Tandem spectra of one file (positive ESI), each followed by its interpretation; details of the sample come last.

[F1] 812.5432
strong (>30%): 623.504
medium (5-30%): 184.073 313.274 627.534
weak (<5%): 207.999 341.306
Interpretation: Fragment formulas: 627.534 C41H71O4+, 623.504 C41H67O4+, 313.274 C19H37O3+. Level 3: PG 38:6 | C44H75O10P | [M+NH4]+. Eluted at 16.2 min.

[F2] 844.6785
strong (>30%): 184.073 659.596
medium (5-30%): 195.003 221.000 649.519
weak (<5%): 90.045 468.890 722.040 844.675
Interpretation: [M+H]+ of PC 40:1, C48H94NO8P (rule-based lipid annotation). Sum composition; the individual chains are not resolved. Eluted at 16.3 min.

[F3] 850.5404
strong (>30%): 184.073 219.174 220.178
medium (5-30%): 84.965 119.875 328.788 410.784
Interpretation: Fragments are those of a phosphatidylcholine. Mass fits PC 42:12, C50H76NO8P, as [M+H]+. Only the total of carbons and double bonds is known. Eluted at 14.1 min.

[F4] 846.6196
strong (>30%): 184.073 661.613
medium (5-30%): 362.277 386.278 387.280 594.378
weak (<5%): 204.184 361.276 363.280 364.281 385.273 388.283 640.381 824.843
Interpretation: Peaks explained: 661.613 C43H81O4+, 385.273 C25H37O3+. [M+H]+ of PS 40:1, C46H88NO10P (rule-based lipid annotation). Only the total of carbons and double bonds is known. Eluted at 15.2 min.

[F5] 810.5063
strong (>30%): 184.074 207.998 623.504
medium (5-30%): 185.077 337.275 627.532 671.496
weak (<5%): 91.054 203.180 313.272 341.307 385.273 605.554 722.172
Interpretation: Peaks explained: 623.504 C41H67O4+, 203.180 C15H23+. Formula only (level 4): ion C47H73NO8P+; adduct uncertain. Eluted at 16.0 min.

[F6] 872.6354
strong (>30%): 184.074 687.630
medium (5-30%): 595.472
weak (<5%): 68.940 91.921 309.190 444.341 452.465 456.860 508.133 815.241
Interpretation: Fragments: 687.630 C45H83O4+, 309.190 C14H29O7+. Lipid: PS 42:2 (C48H90NO10P, [M+H]+). Sum composition; the individual chains are not resolved. Eluted at 15.2 min.

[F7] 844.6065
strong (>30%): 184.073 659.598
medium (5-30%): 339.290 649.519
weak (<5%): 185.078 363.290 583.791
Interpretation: Main product ions: 659.598 C43H79O4+, 649.519 C43H69O4+, 339.290 C21H39O3+. phosphatidylserine; PS 40:2; C46H86NO10P; [M+H]+. Only the total of carbons and double bonds is known. Eluted at 16.2 min.

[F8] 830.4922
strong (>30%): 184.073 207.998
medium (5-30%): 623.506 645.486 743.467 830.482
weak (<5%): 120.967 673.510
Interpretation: Ion formula C44H74NNaO10P+; adduct and structure open. Class: Glycerophospholipids. Confidence 0.97. Eluted at 16.3 min.

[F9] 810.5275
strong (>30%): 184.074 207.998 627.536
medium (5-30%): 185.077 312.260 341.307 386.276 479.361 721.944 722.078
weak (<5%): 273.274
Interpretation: Lipid PS 38:5 (C44H76NO10P, [M+H]+); chains and positions are not fixed. Confidence 0.91. Eluted at 15.1 min.

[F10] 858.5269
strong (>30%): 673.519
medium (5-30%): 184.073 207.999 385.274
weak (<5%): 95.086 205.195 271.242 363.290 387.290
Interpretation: Fragments: 673.519 C45H69O4+, 385.274 C25H37O3+. phosphatidylserine; PS 42:9; C48H76NO10P; [M+H]+. Eluted at 16.2 min.

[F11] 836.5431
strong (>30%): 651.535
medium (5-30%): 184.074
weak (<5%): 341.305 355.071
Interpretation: Lipid: PS 40:6 (C46H78NO10P, [M+H]+). Eluted at 16.0 min.

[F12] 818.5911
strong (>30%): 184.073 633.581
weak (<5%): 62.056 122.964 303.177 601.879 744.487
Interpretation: phosphatidylserine; PS 38:1; C44H84NO10P; [M+H]+. Sum composition; the individual chains are not resolved. Eluted at 10.4 min.

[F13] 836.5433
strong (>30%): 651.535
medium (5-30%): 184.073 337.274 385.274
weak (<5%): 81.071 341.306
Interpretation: Fragments: 651.535 C43H71O4+, 337.274 C21H37O3+. phosphatidylserine; PS 40:6; C46H78NO10P; [M+H]+. Sum composition; the individual chains are not resolved. Eluted at 15.3 min.

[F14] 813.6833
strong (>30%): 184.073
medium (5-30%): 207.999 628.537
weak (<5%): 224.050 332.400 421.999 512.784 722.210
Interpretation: Fragments are those of a sphingomyelin. Mass fits SM 42:2;O2, C47H93N2O6P, as [M+H]+. Eluted at 15.4 min.

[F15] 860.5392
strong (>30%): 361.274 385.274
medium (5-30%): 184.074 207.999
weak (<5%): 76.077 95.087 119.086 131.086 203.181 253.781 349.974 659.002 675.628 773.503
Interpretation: Fragment formulas: 385.274 C25H37O3+, 361.274 C23H37O3+. Ion formula C48H79NO10P+; adduct and structure open. Class: Glycerophospholipids. Confidence 0.98. Eluted at 15.1 min.

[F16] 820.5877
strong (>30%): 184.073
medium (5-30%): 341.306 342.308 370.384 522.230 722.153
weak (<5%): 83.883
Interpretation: Level 4: C47H83NO8P+. Eluted at 12.6 min.

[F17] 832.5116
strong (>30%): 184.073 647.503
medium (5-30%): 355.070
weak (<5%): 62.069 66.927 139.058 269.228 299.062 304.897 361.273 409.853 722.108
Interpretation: phosphatidylserine; PS 40:8; C46H74NO10P; [M+H]+. Sum composition; the individual chains are not resolved. Eluted at 15.9 min.

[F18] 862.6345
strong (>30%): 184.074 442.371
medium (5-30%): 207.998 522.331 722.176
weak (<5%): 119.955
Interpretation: phosphatidylcholine; PC 42:6; C50H88NO8P; [M+H]+. Eluted at 12.6 min.

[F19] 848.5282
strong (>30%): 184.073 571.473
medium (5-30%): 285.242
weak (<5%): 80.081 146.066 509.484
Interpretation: Peaks explained: 571.473 C37H63O4+, 285.242 C17H33O3+. PI 34:4, C43H75O13P, [M+NH4]+; phosphatidylinositol by its class-specific fragments. Only the total of carbons and double bonds is known. Eluted at 15.4 min.

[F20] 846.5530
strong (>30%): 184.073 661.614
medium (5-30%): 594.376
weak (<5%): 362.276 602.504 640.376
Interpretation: No confident match or formula. Eluted at 15.2 min.

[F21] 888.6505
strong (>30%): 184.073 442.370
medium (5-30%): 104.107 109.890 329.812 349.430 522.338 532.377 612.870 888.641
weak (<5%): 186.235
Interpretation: Peaks explained: 532.377 C28H55NO6P+, 104.107 C5H14NO+. PC 44:7, C52H90NO8P, [M+H]+; phosphatidylcholine by its class-specific fragments. Sum composition; the individual chains are not resolved. Eluted at 12.6 min.

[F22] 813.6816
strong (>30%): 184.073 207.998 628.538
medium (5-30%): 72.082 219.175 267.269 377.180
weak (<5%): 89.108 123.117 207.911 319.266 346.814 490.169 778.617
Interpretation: Fragment formulas: 267.269 C18H35O+, 123.117 C9H15+, 72.082 C4H10N+. Fragments are those of a sphingomyelin. Mass fits SM 42:2;O2, C47H93N2O6P, as [M+H]+. Only the total of carbons and double bonds is known. Eluted at 14.1 min.

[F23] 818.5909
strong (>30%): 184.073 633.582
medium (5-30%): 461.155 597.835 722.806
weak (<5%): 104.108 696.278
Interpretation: PS 38:1, C44H84NO10P, [M+H]+; phosphatidylserine by its class-specific fragments. Sum composition; the individual chains are not resolved. Eluted at 10.9 min.

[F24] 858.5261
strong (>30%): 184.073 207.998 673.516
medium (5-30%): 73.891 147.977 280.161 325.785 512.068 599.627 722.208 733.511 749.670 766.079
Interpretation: Ion C46H78NNaO10P+, likely [M+Na]+ of C46H78NO10P; structure open. Class: Glycerophospholipids. Confidence 0.90. Eluted at 10.3 min.

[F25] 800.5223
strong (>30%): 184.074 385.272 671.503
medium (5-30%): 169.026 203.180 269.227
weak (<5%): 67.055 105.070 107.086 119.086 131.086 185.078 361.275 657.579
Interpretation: Assigned ions: 671.503 C45H67O4+, 203.180 C15H23+, 169.026 C4H10O5P+, 131.086 C10H11+. Ion formula C46H75NO8P+; adduct and structure open. Class: Glycerophospholipids. Confidence 0.91. Eluted at 15.9 min.

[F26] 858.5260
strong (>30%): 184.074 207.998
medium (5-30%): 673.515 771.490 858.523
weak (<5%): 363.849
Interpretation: Ion C46H78NNaO10P+, likely [M+Na]+ of C46H78NO10P; structure open. Class: Glycerophospholipids. Confidence 0.94. Eluted at 10.8 min.

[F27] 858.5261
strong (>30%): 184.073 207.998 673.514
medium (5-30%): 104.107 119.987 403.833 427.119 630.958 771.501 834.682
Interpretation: Ion formula C46H78NNaO10P+; adduct and structure open. Class: Glycerophospholipids. Confidence 0.94. Eluted at 11.2 min.

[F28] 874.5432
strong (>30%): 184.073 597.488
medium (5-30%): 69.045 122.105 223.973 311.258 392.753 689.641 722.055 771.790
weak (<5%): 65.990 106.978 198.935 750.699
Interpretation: Assigned ions: 597.488 C39H65O4+, 311.258 C19H35O3+. Fragments are those of a phosphatidylinositol. Mass fits PI 36:5, C45H77O13P, as [M+NH4]+. Sum composition; the individual chains are not resolved. Eluted at 15.5 min.

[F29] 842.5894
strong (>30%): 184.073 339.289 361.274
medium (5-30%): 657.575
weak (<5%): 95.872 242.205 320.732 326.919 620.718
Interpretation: Fragment formulas: 361.274 C23H37O3+, 339.289 C21H39O3+. Ion C46H85NO10P+, likely [M+H]+ of C46H84NO10P; structure open. Class: Glycerophospholipids. Confidence 0.91. Eluted at 16.1 min.

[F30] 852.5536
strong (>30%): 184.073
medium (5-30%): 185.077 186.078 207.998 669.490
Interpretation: PC 42:11, C50H78NO8P, [M+H]+; phosphatidylcholine by its class-specific fragments. Sum composition; the individual chains are not resolved. Eluted at 15.8 min.

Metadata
Species: Mus musculus
Mass spectrometer: Q Exactive
Study design: LC-MS/MS data from mouse whole brain lipid extracts and lipid standard mixes were acquired to support FDR-controlled metabolite annotation for imaging mass spectrometry. The runs differ mainly in collision energy and sample type (brain extract vs standard mix).
Material: whole brain
Extract: chloroform lipid extract, 3x diluted
Genotype: wild type
Data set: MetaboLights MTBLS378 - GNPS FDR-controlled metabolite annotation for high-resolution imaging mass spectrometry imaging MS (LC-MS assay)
